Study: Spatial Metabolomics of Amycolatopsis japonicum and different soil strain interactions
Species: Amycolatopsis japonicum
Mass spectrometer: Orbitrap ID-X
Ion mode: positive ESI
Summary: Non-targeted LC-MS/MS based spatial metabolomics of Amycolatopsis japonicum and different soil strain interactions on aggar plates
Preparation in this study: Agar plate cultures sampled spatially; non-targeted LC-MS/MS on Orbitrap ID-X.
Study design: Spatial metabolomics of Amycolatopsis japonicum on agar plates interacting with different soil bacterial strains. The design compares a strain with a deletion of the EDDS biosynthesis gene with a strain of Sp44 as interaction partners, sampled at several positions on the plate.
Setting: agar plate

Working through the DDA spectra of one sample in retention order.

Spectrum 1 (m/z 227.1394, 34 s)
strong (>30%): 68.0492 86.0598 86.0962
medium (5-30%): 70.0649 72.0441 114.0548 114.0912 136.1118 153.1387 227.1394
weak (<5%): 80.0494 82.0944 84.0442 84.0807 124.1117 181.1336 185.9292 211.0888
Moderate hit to cyclo(L-Leu-L-4-Hyp), CC(C)CC1NC(=O)C2CC(O)CN2C1=O; C11H18N2O3 as [M+H]+. The formula is firmer than the structure.
Annotated peaks: 68.0492: C4H6N+ | 70.0649: C4H8N+ | 72.0441: C3H6NO+ | 80.0494: C5H6N+ | 86.0598: C4H8NO+ | 86.0962: C5H12N+ | 114.0548: C5H8NO2+ | 114.0912: C6H12NO+ | 124.1117: C8H14N+ | 136.1118: C9H14N+ (loss of C2H5NO3) | 153.1387: C9H17N2+ (loss of C2H2O3) | 181.1336: C10H17N2O+ (loss of CH2O2) | 227.1394: precursor

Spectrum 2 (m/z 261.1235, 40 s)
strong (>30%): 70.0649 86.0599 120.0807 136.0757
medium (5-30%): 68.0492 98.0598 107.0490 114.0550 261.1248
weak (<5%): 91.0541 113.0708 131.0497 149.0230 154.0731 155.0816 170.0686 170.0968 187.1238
Likely formula C14H16N2O3 ([M+H]+, ion C14H17N2O3+).
Possible structures for C14H16N2O3 [M+H]+ (probability): cyclo(Phe-4-Hyp), O=C1C(Cc2ccccc2)N=C(O)C2CC(O)CN12 0.30 | cyclo(tyrosyl-prolyl), O=C1NC(Cc2ccc(O)cc2)C(=O)N2CCCC12 0.27 | cyclo(-L-Phe-D-6-Hyp), O=C1C(Cc2ccccc2)N=C(O)C2(O)CCCN12 0.09 | O=C1NC(Cc2ccccc2)C(=O)N2CCC(O)C12 0.03 | not listed 0.31
Annotated peaks: 68.0492: C4H6N+ | 70.0649: C4H8N+ | 86.0599: C4H8NO+ | 98.0598: C5H8NO+ | 107.0490: C7H7O+ | 114.0550: C5H8NO2+ | 120.0807: C8H10N+ | 136.0757: C8H10NO+ | 155.0816: C7H11N2O2+ | 261.1248: precursor

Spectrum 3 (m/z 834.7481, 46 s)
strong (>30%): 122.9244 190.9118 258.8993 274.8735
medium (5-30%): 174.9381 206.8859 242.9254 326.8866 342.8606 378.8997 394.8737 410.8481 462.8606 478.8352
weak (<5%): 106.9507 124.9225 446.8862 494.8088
Not annotated.

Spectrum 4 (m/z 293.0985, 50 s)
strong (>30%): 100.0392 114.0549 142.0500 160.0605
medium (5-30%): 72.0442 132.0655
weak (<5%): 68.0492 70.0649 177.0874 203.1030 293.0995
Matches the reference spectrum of EDDS. Formula C10H16N2O8, ion [M+H]+, structure O=C(O)CC(NCCNC(CC(=O)O)C(=O)O)C(=O)O.
Annotated peaks: 68.0492: C4H6N+ | 70.0649: C4H8N+ | 72.0442: C3H6NO+ | 100.0392: C4H6NO2+ | 114.0549: C5H8NO2+ | 132.0655: C5H10NO3+ | 142.0500: C6H8NO3+ | 160.0605: C6H10NO4+ from *CCNC(CC(=O)O)C(=O)O | 177.0874: C6H13N2O4+ from *NCCNC(CC(=O)O)C(=O)O | 203.1030: C8H15N2O4+ (loss of C2H2O4) | 293.0995: precursor

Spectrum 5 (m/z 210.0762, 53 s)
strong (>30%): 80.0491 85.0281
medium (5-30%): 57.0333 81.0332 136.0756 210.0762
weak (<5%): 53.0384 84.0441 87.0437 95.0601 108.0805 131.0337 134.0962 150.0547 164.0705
The ion is C10H12NO4+.
Annotated peaks: 57.0333: C3H5O+ | 80.0491: C5H6N+ | 81.0332: C5H5O+ | 84.0441: C4H6NO+ | 85.0281: C4H5O2+ | 136.0756: C8H10NO+ (loss of C2H2O3) | 210.0762: precursor

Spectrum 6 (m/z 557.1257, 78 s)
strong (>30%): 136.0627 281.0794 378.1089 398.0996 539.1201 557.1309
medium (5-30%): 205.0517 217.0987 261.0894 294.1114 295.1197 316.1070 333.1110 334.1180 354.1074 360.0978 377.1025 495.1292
Unknown.

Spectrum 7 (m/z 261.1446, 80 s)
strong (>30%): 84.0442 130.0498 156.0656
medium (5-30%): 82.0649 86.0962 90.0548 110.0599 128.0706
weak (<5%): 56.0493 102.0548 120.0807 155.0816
Likely formula C11H20N2O5 ([M+H]+, ion C11H21N2O5+).
Annotated peaks: 82.0649: C5H8N+ | 84.0442: C4H6NO+ | 86.0962: C5H12N+ | 90.0548: C3H8NO2+ | 110.0599: C6H8NO+ | 128.0706: C6H10NO2+ | 130.0498: C5H8NO3+ | 156.0656: C7H10NO3+

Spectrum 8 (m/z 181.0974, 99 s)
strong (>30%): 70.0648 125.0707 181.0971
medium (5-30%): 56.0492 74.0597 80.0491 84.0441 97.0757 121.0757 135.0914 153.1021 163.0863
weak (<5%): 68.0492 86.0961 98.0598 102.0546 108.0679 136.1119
The ion is C9H13N2O2+.
Annotated peaks: 56.0492: C3H6N+ | 70.0648: C4H8N+ | 74.0597: C3H8NO+ | 80.0491: C5H6N+ | 84.0441: C4H6NO+ (loss of C5H7NO) | 97.0757: C5H9N2+ (loss of C4H4O2) | 98.0598: C5H8NO+ (loss of C4H5NO) | 102.0546: C4H8NO2+ (loss of C5H5N) | 121.0757: C7H9N2+ (loss of C2H4O2) | 125.0707: C6H9N2O+ (loss of C3H4O) | 135.0914: C8H11N2+ (loss of CH2O2) | 153.1021: C8H13N2O+ (loss of CO) | 163.0863: C9H11N2O+ (loss of H2O) | 181.0971: precursor

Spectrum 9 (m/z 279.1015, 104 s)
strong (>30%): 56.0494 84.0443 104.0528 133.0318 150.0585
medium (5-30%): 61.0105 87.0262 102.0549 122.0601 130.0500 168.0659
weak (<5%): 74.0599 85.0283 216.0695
[M+H]+ of gamma-Glutamylmethionine (C10H18N2O5S); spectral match. CSCCC(NC(=O)CCC(N)C(=O)O)C(=O)O.
Annotated peaks: 56.0494: C3H6N+ | 61.0105: C2H5S+ | 84.0443: C4H6NO+ | 87.0262: C4H7S+ | 102.0549: C4H8NO2+ from *CCC(N)C(=O)O | 104.0528: C4H10NS+ | 122.0601: C7H8NO+ | 130.0500: C5H8NO3+ from *C(=O)CCC(N)C(=O)O | 133.0318: C5H9O2S+ from *C(CCSC)C(=O)O | 150.0585: C5H12NO2S+ from *NC(CCSC)C(=O)O | 168.0659: C8H10NO3+

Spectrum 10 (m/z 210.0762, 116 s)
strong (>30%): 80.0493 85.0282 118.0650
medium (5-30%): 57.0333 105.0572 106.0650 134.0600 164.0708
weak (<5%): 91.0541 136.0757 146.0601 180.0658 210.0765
The ion is C10H12NO4+. May be an in-source fragment.
Annotated peaks: 57.0333: C3H5O+ | 80.0493: C5H6N+ | 85.0282: C4H5O2+ | 106.0650: C7H8N+ | 118.0650: C8H8N+ (loss of C2H4O4) | 134.0600: C8H8NO+ (loss of C2H4O3) | 164.0708: C9H10NO2+ (loss of CH2O2) | 180.0658: C9H10NO3+ (loss of CH2O) | 210.0765: precursor

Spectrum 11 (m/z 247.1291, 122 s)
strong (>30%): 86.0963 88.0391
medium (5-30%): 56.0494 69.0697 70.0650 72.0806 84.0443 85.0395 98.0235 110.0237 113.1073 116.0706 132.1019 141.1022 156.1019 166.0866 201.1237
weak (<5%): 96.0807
[M+H]+ of C10H18N2O5. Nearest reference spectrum aspartylleucine, CC(C)CC(NC(=O)C(N)CC(=O)O)C(=O)O; the fit is partial, so an isomer is as likely.
Annotated peaks: 56.0494: C3H6N+ | 69.0697: C5H9+ | 70.0650: C4H8N+ | 72.0806: C4H10N+ | 84.0443: C4H6NO+ | 85.0395: C3H5N2O+ | 86.0963: C5H12N+ | 88.0391: C3H6NO2+ | 98.0235: C4H4NO2+ | 110.0237: C5H4NO2+ | 113.1073: C6H13N2+ | 116.0706: C5H10NO2+ | 132.1019: C6H14NO2+ | 141.1022: C7H13N2O+ | 156.1019: C8H14NO2+ (loss of C2H5NO3) | 166.0866: C9H12NO2+ (loss of CH7NO3) | 201.1237: C9H17N2O3+ (loss of CH2O2)

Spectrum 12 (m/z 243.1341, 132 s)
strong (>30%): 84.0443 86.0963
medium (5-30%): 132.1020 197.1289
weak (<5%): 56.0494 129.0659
The ion is C11H19N2O4+. Class: Carboxylic acids and derivatives.
Annotated peaks: 84.0443: C4H6NO+ | 86.0963: C5H12N+ | 132.1020: C6H14NO2+ | 197.1289: C10H17N2O2+ (loss of CH2O2)
